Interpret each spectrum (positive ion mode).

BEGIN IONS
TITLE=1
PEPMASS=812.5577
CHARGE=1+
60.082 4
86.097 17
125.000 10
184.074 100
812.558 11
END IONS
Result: Unassigned. Retention time: 9.8 min.

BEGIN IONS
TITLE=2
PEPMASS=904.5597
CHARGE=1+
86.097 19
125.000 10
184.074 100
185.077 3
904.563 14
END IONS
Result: No confident match or formula. Retention time: 9.8 min.

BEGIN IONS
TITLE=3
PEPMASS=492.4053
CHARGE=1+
59.061 29
60.082 5
71.086 6 C5H11+
85.102 7 C6H13+
88.113 11
91.933 4
102.128 100
149.024 5 C8H5O3+
END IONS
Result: Ion formula C30H54NO4+; adduct and structure open. (p = 0.97). Retention time: 9.9 min.

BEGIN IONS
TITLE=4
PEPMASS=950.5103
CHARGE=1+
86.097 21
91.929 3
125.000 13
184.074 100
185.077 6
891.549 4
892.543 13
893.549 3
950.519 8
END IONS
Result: Unknown. Retention time: 9.7 min.

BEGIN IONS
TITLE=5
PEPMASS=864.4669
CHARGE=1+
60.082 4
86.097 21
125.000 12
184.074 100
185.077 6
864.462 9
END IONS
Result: Unassigned. Retention time: 10.0 min.

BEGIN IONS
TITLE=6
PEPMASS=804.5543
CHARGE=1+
60.082 5 C3H10N+
86.097 18 C5H12N+
91.932 5
125.000 11 C2H6O4P+
184.074 100
185.077 4
804.554 7 C46H79NO8P+ precursor
END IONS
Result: PC 38:7, C46H78NO8P, [M+H]+; phosphatidylcholine by its class-specific fragments. Only the total of carbons and double bonds is known. Retention time: 9.8 min.

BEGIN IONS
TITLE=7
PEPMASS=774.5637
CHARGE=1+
59.061 9
73.029 4
86.097 18 C5H12N+
125.000 10 C2H6O4P+
184.074 100
185.077 4
774.558 10
END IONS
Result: Ion formula C42H81NO9P+; adduct and structure open. (p = 0.95). Retention time: 9.9 min.

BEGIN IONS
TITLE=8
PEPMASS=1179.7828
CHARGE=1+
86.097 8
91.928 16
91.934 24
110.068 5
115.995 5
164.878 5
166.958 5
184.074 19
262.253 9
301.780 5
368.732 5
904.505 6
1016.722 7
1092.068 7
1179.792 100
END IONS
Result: Unknown. Retention time: 9.8 min.

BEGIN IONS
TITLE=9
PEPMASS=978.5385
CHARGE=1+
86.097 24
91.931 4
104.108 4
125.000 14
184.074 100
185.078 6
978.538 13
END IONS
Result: No confident match or formula. Retention time: 9.8 min.

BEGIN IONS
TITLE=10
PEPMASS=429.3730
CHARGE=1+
57.071 13 C4H9+
59.061 6
67.055 3
69.071 5 C5H9+
71.086 13 C5H11+
81.071 6 C6H9+
83.086 4
85.102 6 C6H13+
91.932 7
95.086 6 C7H11+
109.102 3
119.050 3
135.081 3
137.096 6 C9H13O+
149.097 14 C10H13O+
159.117 3
163.112 19 C11H15O+
165.091 100 C10H13O2+
166.095 9
175.113 7 C12H15O+
177.091 11 C11H13O2+
191.107 12 C12H15O2+
205.123 9 C13H17O2+
219.139 5 C14H19O2+
233.154 3
429.374 69 C29H49O2+ precursor
END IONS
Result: Ion formula C29H49O2+; adduct and structure open. (p = 0.99). Retention time: 9.9 min.

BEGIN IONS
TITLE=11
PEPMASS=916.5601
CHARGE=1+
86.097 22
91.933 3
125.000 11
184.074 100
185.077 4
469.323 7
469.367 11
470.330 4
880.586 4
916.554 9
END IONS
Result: No confident match or formula. Retention time: 9.9 min.

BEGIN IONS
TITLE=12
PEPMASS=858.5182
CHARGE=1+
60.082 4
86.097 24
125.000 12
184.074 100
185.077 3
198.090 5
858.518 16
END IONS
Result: Unassigned. Retention time: 9.9 min.

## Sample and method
Species: Homo sapiens
Mass spectrometer: Q-Exactive
Preparation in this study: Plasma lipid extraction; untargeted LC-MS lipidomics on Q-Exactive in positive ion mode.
Method: positive mode LC-MS, Q-Exactive
Material: plasma
Clinical group: early-stage lung cancer
Project: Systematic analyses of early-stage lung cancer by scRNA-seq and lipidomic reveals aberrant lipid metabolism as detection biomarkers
